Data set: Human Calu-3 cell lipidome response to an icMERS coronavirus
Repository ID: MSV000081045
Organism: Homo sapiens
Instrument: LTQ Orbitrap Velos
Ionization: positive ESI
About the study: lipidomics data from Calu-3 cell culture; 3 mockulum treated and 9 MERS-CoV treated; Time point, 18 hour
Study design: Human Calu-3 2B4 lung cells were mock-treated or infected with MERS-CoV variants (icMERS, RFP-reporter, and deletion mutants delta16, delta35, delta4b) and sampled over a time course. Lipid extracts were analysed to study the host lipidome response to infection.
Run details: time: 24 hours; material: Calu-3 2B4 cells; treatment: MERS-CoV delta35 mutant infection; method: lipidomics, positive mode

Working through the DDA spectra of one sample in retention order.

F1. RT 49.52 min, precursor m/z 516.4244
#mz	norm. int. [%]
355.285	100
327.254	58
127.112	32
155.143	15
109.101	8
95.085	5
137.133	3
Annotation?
C29H58NO6+; most likely C29H54O6 as [M+NH4]+. No structure assigned. Class: Glycerolipids.
Peak assignments: 95.085 = C7H11+; 109.101 = C8H13+; 127.112 = C8H15O+; 155.143 = C10H19O+; 327.254 = C19H35O4+; 355.285 = C21H39O4+

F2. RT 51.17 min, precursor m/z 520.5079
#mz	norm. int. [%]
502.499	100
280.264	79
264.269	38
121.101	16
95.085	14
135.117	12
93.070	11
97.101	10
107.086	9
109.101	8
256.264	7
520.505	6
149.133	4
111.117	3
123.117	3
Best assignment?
The ion is C34H66NO2+. Class: Sphingolipids.
Peak assignments: 93.070 = C7H9+; 95.085 = C7H11+; 97.101 = C7H13+; 107.086 = C8H11+; 109.101 = C8H13+; 121.101 = C9H13+; 135.117 = C10H15+; 256.264 = C16H34NO+; 264.269 = C18H34N+; 280.264 = C18H34NO+; 502.499 = C34H64NO+ (loss of H2O); 520.505 = C34H66NO2+ precursor

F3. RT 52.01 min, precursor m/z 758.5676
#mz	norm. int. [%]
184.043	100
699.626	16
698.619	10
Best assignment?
The ion is C42H81NO8P+. Class: Glycerophospholipids.
